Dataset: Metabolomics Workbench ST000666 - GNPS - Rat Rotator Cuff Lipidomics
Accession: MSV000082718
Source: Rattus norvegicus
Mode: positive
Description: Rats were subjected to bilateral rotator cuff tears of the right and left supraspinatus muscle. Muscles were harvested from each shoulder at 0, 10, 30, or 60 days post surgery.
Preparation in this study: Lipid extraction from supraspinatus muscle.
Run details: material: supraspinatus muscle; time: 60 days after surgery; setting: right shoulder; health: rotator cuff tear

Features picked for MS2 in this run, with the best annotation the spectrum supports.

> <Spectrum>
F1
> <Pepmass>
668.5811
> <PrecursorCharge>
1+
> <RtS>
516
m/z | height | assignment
668.5818 | 100.0 | C40H78NO6+ precursor
654.5795 | 6.2 | 
650.6436 | 10.7 | 
619.5640 | 7.8 | 
593.5486 | 6.5 | C38H73O4+ (loss of C2H5NO2)
591.5325 | 6.5 | C38H71O4+ (loss of C2H7NO2)
577.5172 | 14.2 | C37H69O4+ (loss of C3H9NO2)
563.5013 | 24.6 | C36H67O4+
549.4859 | 9.3 | C35H65O4+
409.3303 | 16.4 | C25H45O4+
395.3153 | 29.9 | C24H43O4+
383.3155 | 8.0 | C23H43O4+
381.2993 | 14.5 | C23H41O4+
369.2997 | 26.7 | C22H41O4+
The ion is C40H78NO6+.

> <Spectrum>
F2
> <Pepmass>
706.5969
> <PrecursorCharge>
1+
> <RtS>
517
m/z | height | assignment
706.5954 | 100.0 | C43H80NO6+ precursor
689.5708 | 9.8 | C43H77O6+ (loss of NH3)
671.5584 | 2.0 | 
668.5805 | 3.5 | C40H78NO6+ (loss of C3H2)
601.5175 | 49.8 | C39H69O4+
573.4843 | 2.0 | 
433.3297 | 5.0 | C27H45O4+
411.3463 | 6.4 | C25H47O4+
409.3307 | 34.6 | C25H45O4+
407.3151 | 39.6 | C25H43O4+
405.2990 | 6.9 | C25H41O4+
383.3155 | 4.1 | C23H43O4+
263.2367 | 2.6 | C18H31O+
261.2216 | 1.5 | 
The ion is C43H80NO6+.

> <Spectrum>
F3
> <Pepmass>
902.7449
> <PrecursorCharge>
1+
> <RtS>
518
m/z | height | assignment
902.7409 | 100.0 | C55H100NO8+ precursor
885.7159 | 23.2 | C55H97O8+ (loss of NH3)
867.7047 | 8.7 | C55H95O7+ (loss of H2O + NH3)
848.7021 | 4.7 | C51H94NO8+ (loss of C4H6)
631.4916 | 11.0 | C39H67O6+
629.4757 | 76.8 | C39H65O6+
605.4758 | 53.9 | C37H65O6+
603.5334 | 1.9 | 
603.4607 | 9.8 | C37H63O6+
575.5021 | 42.7 | C37H67O4+
293.2112 | 15.2 | C18H29O3+
The ion is C55H100NO8+.

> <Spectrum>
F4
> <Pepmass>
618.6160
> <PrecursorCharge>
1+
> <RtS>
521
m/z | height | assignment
618.6171 | 100.0 | C41H80NO2+ precursor
605.5460 | 2.1 | 
605.4772 | 18.6 | 
600.6058 | 7.9 | C41H78NO+ (loss of H2O)
599.4999 | 10.3 | 
588.6109 | 1.8 | C40H78NO+ (loss of CH2O)
411.0469 | 1.5 | 
371.0549 | 2.2 | 
293.2119 | 3.6 | 
282.2785 | 5.1 | C18H36NO+
264.2685 | 37.6 | C18H34N+
252.2671 | 3.4 | 
250.2528 | 2.1 | C17H32N+
217.0177 | 1.4 | 
The ion is C41H80NO2+.

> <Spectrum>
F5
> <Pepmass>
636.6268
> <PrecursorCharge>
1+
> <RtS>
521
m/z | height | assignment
636.6269 | 13.9 | C41H82NO3+ precursor
618.6168 | 100.0 | C41H80NO2+ (loss of H2O)
605.4760 | 2.7 | 
600.6066 | 9.8 | C41H78NO+ (loss of 2 H2O)
588.6039 | 2.4 | 
282.2779 | 6.6 | C18H36NO+
264.2684 | 44.4 | C18H34N+
252.2684 | 3.7 | 
250.2532 | 2.4 | 
Head-group and chain ions give ceramide: Cer 18:1;O2/23:0, C41H81NO3, [M+H]+.

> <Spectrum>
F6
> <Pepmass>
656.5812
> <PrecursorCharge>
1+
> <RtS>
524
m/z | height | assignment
656.5809 | 50.2 | C39H78NO6+ precursor
644.6343 | 2.3 | 
629.4782 | 3.4 | 
579.5338 | 15.1 | C37H71O4+ (loss of C2H7NO2)
551.5019 | 77.1 | C35H67O4+
523.4717 | 2.3 | 
411.3463 | 4.1 | C25H47O4+
383.3148 | 100.0 | C23H43O4+
382.1094 | 2.0 | 
355.2845 | 25.1 | C21H39O4+
239.2372 | 5.5 | C16H31O+
[M+NH4]+ of TG 36:0, C39H74O6 (rule-based lipid annotation).

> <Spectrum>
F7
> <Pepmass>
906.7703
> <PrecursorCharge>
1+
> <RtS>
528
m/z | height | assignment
906.7720 | 100.0 | C55H104NO8+ precursor
900.7391 | 18.3 | 
897.7445 | 5.2 | 
871.7368 | 22.6 | C55H99O7+ (loss of H2O + NH3)
853.7278 | 5.2 | C55H97O6+ (loss of 2 H2O + NH3)
747.6115 | 5.2 | C46H83O7+
615.4974 | 19.6 | 
589.4807 | 13.3 | C37H65O5+
577.5177 | 18.5 | C37H69O4+
533.4190 | 2.8 | C33H57O5+
507.4033 | 2.6 | C31H55O5+
493.3879 | 3.5 | C30H53O5+
467.3721 | 3.4 | C28H51O5+
277.2161 | 2.7 | C18H29O2+
Best ion formula, uncertain: C55H104NO8+.

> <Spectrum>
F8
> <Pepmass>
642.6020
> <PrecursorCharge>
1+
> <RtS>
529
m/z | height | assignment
642.6018 | 18.5 | C39H80NO5+ precursor
630.5941 | 18.8 | 
630.4835 | 35.3 | 
625.5886 | 2.2 | 
607.5648 | 100.0 | C39H75O4+ (loss of H2O + NH3)
549.4890 | 28.1 | 
549.3970 | 2.8 | 
369.3344 | 4.5 | 
341.3061 | 41.0 | C21H41O3+
313.2748 | 7.6 | C19H37O3+
293.2129 | 2.4 | 
Fragments are those of a diacylglycerol. Mass fits DG 18:0_18:0, C39H76O5, as [M+NH4]+.

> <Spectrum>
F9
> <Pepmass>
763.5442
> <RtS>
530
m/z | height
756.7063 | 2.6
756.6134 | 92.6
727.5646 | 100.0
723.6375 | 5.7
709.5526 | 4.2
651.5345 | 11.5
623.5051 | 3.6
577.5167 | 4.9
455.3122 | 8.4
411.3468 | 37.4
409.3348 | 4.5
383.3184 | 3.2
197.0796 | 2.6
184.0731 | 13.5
No confident match or formula.

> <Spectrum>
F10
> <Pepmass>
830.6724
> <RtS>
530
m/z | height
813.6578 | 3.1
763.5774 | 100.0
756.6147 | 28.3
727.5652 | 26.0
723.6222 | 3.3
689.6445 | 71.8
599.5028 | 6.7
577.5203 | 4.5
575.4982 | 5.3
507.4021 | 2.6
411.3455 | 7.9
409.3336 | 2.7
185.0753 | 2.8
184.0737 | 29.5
No confident match or formula.

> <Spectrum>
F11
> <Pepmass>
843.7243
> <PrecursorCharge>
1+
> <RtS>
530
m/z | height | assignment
843.7308 | 100.0 | C49H100N2O6P+ precursor
841.0718 | 0.8 | 
830.6995 | 16.3 | 
830.5712 | 1.9 | 
825.7172 | 0.9 | C49H98N2O5P+ (loss of H2O)
763.5832 | 4.3 | 
756.6168 | 1.2 | 
727.5654 | 1.1 | 
689.6448 | 9.4 | 
615.4877 | 0.6 | 
599.5055 | 1.0 | 
575.5056 | 0.7 | 
184.0737 | 22.9 | C5H15NO4P+
sphingomyelin; SM 44:1;O2; C49H99N2O6P; [M+H]+.

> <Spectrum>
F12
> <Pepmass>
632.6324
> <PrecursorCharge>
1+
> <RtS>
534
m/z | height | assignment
632.6328 | 100.0 | C42H82NO2+ precursor
630.6367 | 1.1 | 
625.5168 | 6.7 | 
614.6228 | 13.6 | C42H80NO+ (loss of H2O)
614.4820 | 1.9 | 
602.6221 | 3.5 | C41H80NO+ (loss of CH2O)
599.5026 | 4.7 | 
368.3888 | 1.8 | 
293.2102 | 1.3 | 
282.2798 | 8.1 | C18H36NO+
264.2690 | 49.1 | C18H34N+
252.2690 | 4.6 | C17H34N+
The ion is C42H82NO2+.

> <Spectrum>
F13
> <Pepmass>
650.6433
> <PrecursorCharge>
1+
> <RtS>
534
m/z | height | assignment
650.6443 | 21.5 | C42H84NO3+ precursor
633.6395 | 14.7 | 
632.6333 | 100.0 | C42H82NO2+ (loss of H2O)
614.6232 | 11.0 | C42H80NO+ (loss of 2 H2O)
602.6241 | 2.9 | 
282.2797 | 7.3 | C18H36NO+
265.2733 | 3.3 | 
264.2693 | 45.8 | C18H34N+
252.2688 | 4.3 | C17H34N+
Level 3: Cer 18:1;O2/24:0 | C42H83NO3 | [M+H]+.

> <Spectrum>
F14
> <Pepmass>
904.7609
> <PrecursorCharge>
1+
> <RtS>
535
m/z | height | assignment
904.7578 | 100.0 | C55H102NO8+ precursor
887.7319 | 26.8 | C55H99O8+ (loss of NH3)
869.7214 | 10.2 | 
749.6377 | 12.2 | 
713.5717 | 3.6 | 
633.5084 | 2.0 | 
631.4913 | 94.3 | C39H67O6+
613.4807 | 2.5 | 
605.4765 | 76.6 | C37H65O6+
603.4592 | 2.0 | C37H63O6+
577.5180 | 48.9 | C37H69O4+
575.5034 | 2.2 | 
293.2116 | 18.0 | C18H29O3+
Tentative: TG 52:4;O2 (C55H98O8, [M+NH4]+).

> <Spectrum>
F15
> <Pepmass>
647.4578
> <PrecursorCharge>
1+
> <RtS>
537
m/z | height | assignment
647.4573 | 100.0 | C42H64O3P+ precursor
645.4131 | 4.2 | 
605.4792 | 4.0 | 
603.5369 | 1.9 | 
591.3962 | 5.6 | C38H56O3P+ (loss of C4H8)
479.2702 | 0.7 | C30H40O3P+
441.2919 | 13.2 | 
403.2404 | 1.0 | C24H36O3P+
385.2301 | 2.7 | 
347.1783 | 6.9 | 
291.1153 | 3.5 | C16H20O3P+
235.0525 | 1.5 | C12H12O3P+
189.1644 | 0.8 | C14H21+
147.1176 | 1.6 | C11H15+
Ion C42H64O3P+, likely [M+H]+ of C42H63O3P; structure open.
Structure candidates for C42H63O3P [M+H]+, most likely first: 40% Irgafos 168, CC(C)(C)c1ccc(OP(Oc2ccc(C(C)(C)C)cc2C(C)(C)C)Oc2ccc(C(C)(C)C)cc2C(C)(C)C)c(C(C)(C)C)c1 | 3% tris(3,5-ditert-butylphenyl) phosphite, CC(C)(C)c1cc(OP(Oc2cc(C(C)(C)C)cc(C(C)(C)C)c2)Oc2cc(C(C)(C)C)cc(C(C)(C)C)c2)cc(C(C)(C)C)c1 | 57% not listed

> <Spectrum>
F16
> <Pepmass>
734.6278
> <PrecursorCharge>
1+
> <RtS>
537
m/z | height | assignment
734.6266 | 100.0 | C45H84NO6+ precursor
717.6017 | 11.0 | C45H81O6+ (loss of NH3)
647.4586 | 9.7 | 
629.5485 | 44.9 | C41H73O4+
601.5178 | 23.4 | C39H69O4+
573.4868 | 7.3 | C37H65O4+
463.3754 | 3.3 | 
461.3618 | 4.9 | C29H49O4+
439.3767 | 3.9 | C27H51O4+
437.3621 | 43.0 | C27H49O4+
435.3466 | 22.8 | C27H47O4+
409.3309 | 7.6 | C25H45O4+
407.3154 | 35.5 | C25H43O4+
263.2373 | 2.8 | C18H31O+
Level 3: TG 42:3 | C45H80O6 | [M+NH4]+.

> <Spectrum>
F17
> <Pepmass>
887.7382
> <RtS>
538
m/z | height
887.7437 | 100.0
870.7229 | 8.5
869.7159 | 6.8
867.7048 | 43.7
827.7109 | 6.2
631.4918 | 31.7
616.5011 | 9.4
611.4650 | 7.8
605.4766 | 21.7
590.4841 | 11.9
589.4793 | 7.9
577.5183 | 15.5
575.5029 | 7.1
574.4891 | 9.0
Not annotated.

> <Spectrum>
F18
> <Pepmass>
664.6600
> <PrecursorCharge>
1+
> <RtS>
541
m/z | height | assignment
664.6602 | 15.2 | C43H86NO3+ precursor
646.6491 | 100.0 | C43H84NO2+ (loss of H2O)
628.6385 | 9.7 | C43H82NO+ (loss of 2 H2O)
616.6373 | 2.1 | 
282.2791 | 5.4 | C18H36NO+
264.2689 | 36.4 | C18H34N+
252.2691 | 3.1 | 
Fragments are those of a ceramide. Mass fits Cer 18:1;O2/25:0, C43H85NO3, as [M+H]+. Double-bond positions are not determined.

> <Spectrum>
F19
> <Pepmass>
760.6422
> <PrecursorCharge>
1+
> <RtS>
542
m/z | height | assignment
760.6403 | 100.0 | C47H86NO6+ precursor
743.6179 | 9.3 | C47H83O6+ (loss of NH3)
737.6366 | 4.0 | 
722.6253 | 8.6 | 
603.5338 | 4.2 | C39H71O4+
601.5164 | 2.9 | C39H69O4+
599.5021 | 15.8 | C39H67O4+
573.4866 | 6.8 | C37H65O4+
489.3929 | 3.9 | C31H53O4+
465.3926 | 5.5 | C29H53O4+
463.3774 | 21.0 | C29H51O4+
461.3610 | 5.3 | C29H49O4+
423.3462 | 4.4 | C26H47O4+
184.0732 | 5.5 | 
Lipid: TG 44:4 (C47H82O6, [M+NH4]+).

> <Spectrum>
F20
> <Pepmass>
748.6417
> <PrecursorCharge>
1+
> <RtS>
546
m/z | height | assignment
748.6421 | 100.0 | C46H86NO6+ precursor
731.6169 | 4.6 | C46H83O6+ (loss of NH3)
629.5474 | 10.8 | C41H73O4+
615.4959 | 99.1 | 
601.5173 | 10.6 | C39H69O4+
587.5005 | 4.6 | C38H67O4+
573.4871 | 5.5 | C37H65O4+
477.3925 | 4.7 | C30H53O4+
475.3766 | 2.4 | 
463.3770 | 3.9 | 
453.3903 | 2.8 | 
451.3769 | 20.5 | C28H51O4+
449.3602 | 11.1 | 
421.3303 | 5.8 | C26H45O4+
[M+NH4]+ of TG 43:3, C46H82O6 (rule-based lipid annotation).

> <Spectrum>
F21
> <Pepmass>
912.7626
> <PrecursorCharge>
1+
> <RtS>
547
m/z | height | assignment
912.7595 | 100.0 | C57H102NO7+ precursor
901.7560 | 14.7 | 
895.7363 | 43.1 | C57H99O7+ (loss of NH3)
879.7355 | 2.3 | 
877.7265 | 4.7 | 
617.5121 | 6.8 | 
615.4959 | 63.0 | C39H67O5+
613.4813 | 21.3 | C39H65O5+
601.5174 | 19.8 | C39H69O4+
599.5016 | 31.6 | 
591.4931 | 1.5 | 
575.5017 | 1.6 | 
279.2321 | 1.7 | 
277.2164 | 1.9 | C18H29O2+
Tentative: TG 54:6;O (C57H98O7, [M+NH4]+).

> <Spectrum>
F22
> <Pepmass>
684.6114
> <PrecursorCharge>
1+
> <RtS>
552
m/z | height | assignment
684.6132 | 100.0 | C41H82NO6+ precursor
613.4836 | 35.6 | 
607.5654 | 2.0 | 
579.5345 | 60.7 | C37H71O4+
577.5151 | 2.5 | 
551.5016 | 3.3 | C35H67O4+
411.3474 | 47.6 | C25H47O4+
383.3161 | 57.3 | C23H43O4+
277.2171 | 2.1 | 
239.2372 | 1.5 | 
triacylglycerol; TG 38:0; C41H78O6; [M+NH4]+.

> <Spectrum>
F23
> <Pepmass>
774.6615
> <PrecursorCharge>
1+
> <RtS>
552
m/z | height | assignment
774.6597 | 100.0 | C48H88NO6+ precursor
757.6296 | 9.2 | 
756.5543 | 3.8 | 
751.6542 | 79.1 | 
725.6293 | 9.8 | C47H83NO4+•
715.5815 | 69.7 | 
601.5191 | 8.3 | C39H69O4+
599.4998 | 11.5 | 
587.4997 | 3.5 | 
573.4871 | 4.3 | C37H65O4+
479.4138 | 3.7 | 
477.3904 | 21.0 | 
475.3729 | 3.6 | 
184.0724 | 4.1 | 
Level 3: TG 45:4 | C48H84O6 | [M+NH4]+.

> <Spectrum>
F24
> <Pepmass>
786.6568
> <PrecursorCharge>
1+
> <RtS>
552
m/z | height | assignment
786.6522 | 100.0 | C49H88NO6+ precursor
774.6602 | 10.5 | 
769.6325 | 6.9 | C49H85O6+ (loss of NH3)
751.6486 | 6.5 | C49H85NO4+•
715.5815 | 4.4 | 
625.5175 | 5.0 | C41H69O4+
601.5165 | 7.2 | C39H69O4+
599.5020 | 11.8 | C39H67O4+
513.3919 | 4.5 | C33H53O4+
489.3934 | 7.9 | C31H53O4+
487.3782 | 4.0 | C31H51O4+
465.3927 | 7.7 | C29H53O4+
439.3769 | 4.2 | C27H51O4+
184.0732 | 6.5 | C9H12O4+•
Precursor ion composition C49H88NO6+; no structure assigned.

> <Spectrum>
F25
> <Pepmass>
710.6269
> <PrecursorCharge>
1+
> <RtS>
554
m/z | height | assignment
710.6270 | 100.0 | C43H84NO6+ precursor
693.5992 | 2.1 | 
605.5482 | 78.4 | C39H73O4+
577.5169 | 4.9 | C37H69O4+
573.4868 | 5.7 | 
523.4694 | 4.3 | 
437.3618 | 7.3 | C27H49O4+
411.3465 | 54.5 | C25H47O4+
409.3307 | 77.7 | C25H45O4+
383.3151 | 1.6 | 
265.2520 | 2.8 | 
Level 3: TG 40:1 | C43H80O6 | [M+NH4]+.

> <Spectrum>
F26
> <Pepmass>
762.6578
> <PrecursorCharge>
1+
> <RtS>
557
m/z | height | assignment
762.6573 | 100.0 | C47H88NO6+ precursor
745.6326 | 11.5 | C47H85O6+ (loss of NH3)
660.6644 | 3.3 | C44H86NO2+
629.5491 | 4.0 | C41H73O4+
601.5181 | 50.0 | C39H69O4+
575.5019 | 11.7 | C37H67O4+
573.4867 | 23.2 | C37H65O4+
547.4698 | 4.2 | C35H63O4+
517.4240 | 3.8 | C33H57O4+
491.4086 | 14.3 | C31H55O4+
489.3934 | 18.0 | C31H53O4+
467.4093 | 9.0 | C29H55O4+
465.3930 | 47.2 | C29H53O4+
463.3776 | 40.6 | C29H51O4+
Level 3: TG 44:3 | C47H84O6 | [M+NH4]+. Sum composition; the individual chains are not resolved.

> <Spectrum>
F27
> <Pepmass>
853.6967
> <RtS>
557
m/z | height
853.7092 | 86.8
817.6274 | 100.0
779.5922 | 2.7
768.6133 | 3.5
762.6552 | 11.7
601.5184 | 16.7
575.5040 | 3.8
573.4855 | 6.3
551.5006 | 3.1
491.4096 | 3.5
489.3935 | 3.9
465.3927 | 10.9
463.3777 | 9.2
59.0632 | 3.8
Unassigned.

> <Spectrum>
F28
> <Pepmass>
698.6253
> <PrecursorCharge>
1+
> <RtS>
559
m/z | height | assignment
698.6268 | 100.0 | C42H84NO6+ precursor
629.5443 | 34.5 | 
629.4734 | 6.7 | 
593.5468 | 13.2 | 
579.5327 | 38.2 | C37H71O4+
565.5151 | 3.0 | 
551.4984 | 2.7 | 
487.3759 | 8.2 | 
445.3682 | 4.1 | 
427.3572 | 5.1 | 
425.3607 | 37.2 | C26H49O4+
411.3461 | 10.6 | C25H47O4+
397.3309 | 44.8 | C24H45O4+
383.3153 | 8.7 | C23H43O4+
Level 3: TG 39:0 | C42H80O6 | [M+NH4]+.

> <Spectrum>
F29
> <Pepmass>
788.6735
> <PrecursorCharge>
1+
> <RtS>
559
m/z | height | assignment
788.6721 | 82.8 | C49H90NO6+ precursor
771.6474 | 38.4 | C49H87O6+ (loss of NH3)
767.6133 | 8.3 | 
753.6373 | 4.7 | C49H85O5+ (loss of H2O + NH3)
601.5163 | 6.3 | C39H69O4+
599.5005 | 86.2 | C39H67O4+
575.5013 | 6.6 | C37H67O4+
571.4712 | 5.6 | C37H63O4+
519.4390 | 4.2 | C33H59O4+
517.4242 | 4.6 | C33H57O4+
493.4226 | 11.2 | 
491.4069 | 100.0 | 
489.3926 | 12.8 | C31H53O4+
263.2369 | 5.1 | C18H31O+
Lipid: TG 46:4 (C49H86O6, [M+NH4]+).

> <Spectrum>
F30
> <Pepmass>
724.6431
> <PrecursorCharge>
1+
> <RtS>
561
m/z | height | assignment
724.6428 | 100.0 | C44H86NO6+ precursor
619.5646 | 6.8 | C40H75O4+
617.5121 | 53.3 | 
617.1804 | 3.1 | 
605.5476 | 35.8 | C39H73O4+
591.5330 | 3.1 | C38H71O4+
577.5182 | 2.5 | C37H69O4+
491.4091 | 3.3 | 
451.3784 | 5.3 | C28H51O4+
437.3616 | 2.6 | C27H49O4+
425.3612 | 30.2 | C26H49O4+
423.3461 | 32.2 | C26H47O4+
409.3310 | 6.8 | C25H45O4+
397.3318 | 1.8 | 
triacylglycerol; TG 41:1; C44H82O6; [M+NH4]+.
